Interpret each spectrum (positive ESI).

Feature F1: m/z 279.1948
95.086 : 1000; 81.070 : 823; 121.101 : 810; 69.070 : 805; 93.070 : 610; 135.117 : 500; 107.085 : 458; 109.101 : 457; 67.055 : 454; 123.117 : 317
Composition C17H27O3+; not identified further. Elutes at 3.7 min.
Peaks: 67.055 C5H7+; 69.070 C5H9+; 81.070 C6H9+ loss of C11H18O3; 93.070 C7H9+ loss of C10H18O3; 95.086 C7H11+ loss of C10H16O3; 107.085 C8H11+ loss of C9H16O3; 109.101 C8H13+ loss of C9H14O3; 121.101 C9H13+ loss of C8H14O3; 123.117 C9H15+ loss of C8H12O3; 135.117 C10H15+ loss of C7H12O3

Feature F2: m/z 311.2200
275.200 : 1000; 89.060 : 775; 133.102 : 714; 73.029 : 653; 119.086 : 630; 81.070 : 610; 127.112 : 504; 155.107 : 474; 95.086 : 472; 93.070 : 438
Composition C18H31O4+; not identified further. Class: Fatty Acyls. Elutes at 3.7 min.
Peaks: 73.029 C3H5O2+; 81.070 C6H9+; 93.070 C7H9+; 95.086 C7H11+; 119.086 C9H11+ loss of C9H20O4; 127.112 C8H15O+ loss of C10H16O3; 133.102 C10H13+ loss of C8H18O4; 155.107 C9H15O2+ loss of C9H16O2; 275.200 C18H27O2+ loss of 2 H2O

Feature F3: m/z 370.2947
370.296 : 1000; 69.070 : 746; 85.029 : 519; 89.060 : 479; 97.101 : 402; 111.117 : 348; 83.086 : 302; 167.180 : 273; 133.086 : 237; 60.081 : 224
CAR 14:1, C21H39NO4, [M+H]+; acylcarnitine by its class-specific fragments. Elutes at 3.7 min.
Peaks: 60.081 C3H10N+; 69.070 C5H9+; 83.086 C6H11+; 85.029 C4H5O2+; 97.101 C7H13+; 111.117 C8H15+; 167.180 C12H23+; 370.296 C21H40NO4+ (precursor)

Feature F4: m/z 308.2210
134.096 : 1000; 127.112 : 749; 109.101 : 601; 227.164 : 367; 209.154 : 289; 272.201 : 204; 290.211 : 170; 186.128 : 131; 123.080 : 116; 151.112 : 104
Composition C18H30NO3+; not identified further. Elutes at 3.7 min.
Peaks: 109.101 C8H13+ loss of C10H17NO3; 123.080 C8H11O+ loss of C10H19NO2; 127.112 C8H15O+ loss of C10H15NO2; 134.096 C9H12N+ loss of C9H18O3; 151.112 C10H15O+ loss of C8H15NO2; 209.154 C13H21O2+ loss of C5H9NO; 227.164 C13H23O3+ loss of C5H7N; 272.201 C18H26NO+ loss of 2 H2O; 290.211 C18H28NO2+ loss of H2O

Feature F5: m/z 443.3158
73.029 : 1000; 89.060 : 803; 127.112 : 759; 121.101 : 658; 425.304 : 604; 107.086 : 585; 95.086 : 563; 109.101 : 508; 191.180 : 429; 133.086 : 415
Composition C28H43O4+; not identified further. Elutes at 3.8 min.
Peaks: 73.029 C3H5O2+; 95.086 C7H11+; 107.086 C8H11+; 109.101 C8H13+; 121.101 C9H13+; 127.112 C8H15O+; 191.180 C14H23+; 425.304 C28H41O3+ loss of H2O

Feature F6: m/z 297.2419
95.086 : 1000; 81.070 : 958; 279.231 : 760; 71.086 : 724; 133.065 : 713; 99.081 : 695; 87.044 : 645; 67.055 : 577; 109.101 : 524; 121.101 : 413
Composition C18H33O3+; not identified further. Elutes at 3.8 min.
Peaks: 67.055 C5H7+; 71.086 C5H11+; 81.070 C6H9+; 87.044 C4H7O2+; 95.086 C7H11+; 99.081 C6H11O+ loss of C12H22O2; 109.101 C8H13+ loss of C10H20O3; 121.101 C9H13+ loss of C9H20O3; 133.065 C9H9O+ loss of C9H24O2; 279.231 C18H31O2+ loss of H2O

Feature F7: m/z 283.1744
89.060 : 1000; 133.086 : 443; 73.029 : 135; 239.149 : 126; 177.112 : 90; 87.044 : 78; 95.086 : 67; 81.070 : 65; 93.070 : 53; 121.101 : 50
Tentative: Hexaethylene glycol (C12H26O7, [M+H]+), OCCOCCOCCOCCOCCOCCO, or a close isomer. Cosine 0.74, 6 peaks. Elutes at 3.8 min.
Peaks: 87.044 C4H7O2+ loss of C8H20O5; 89.060 C4H9O2+ loss of C8H18O5; 133.086 C6H13O3+ loss of C6H14O4; 177.112 C8H17O4+ loss of C4H10O3; 239.149 C10H23O6+ loss of C2H4O

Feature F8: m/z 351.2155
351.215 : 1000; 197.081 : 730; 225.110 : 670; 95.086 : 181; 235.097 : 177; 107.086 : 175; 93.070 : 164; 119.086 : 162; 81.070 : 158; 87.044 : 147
Composition C20H31O5+; not identified further. Elutes at 3.8 min.
Peaks: 81.070 C6H9+; 87.044 C4H7O2+; 93.070 C7H9+; 95.086 C7H11+; 107.086 C8H11+; 119.086 C9H11+; 197.081 C10H13O4+ loss of C10H18O; 235.097 C13H15O4+ loss of C7H16O; 351.215 C20H31O5+ (precursor)

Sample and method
Source given for the study: environmental samples
Mass spectrometer: Q Exactive
Preparation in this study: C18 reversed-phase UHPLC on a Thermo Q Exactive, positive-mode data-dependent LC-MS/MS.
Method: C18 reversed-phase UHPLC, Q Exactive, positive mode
Project: EMP 500 Metabolomics
Accession: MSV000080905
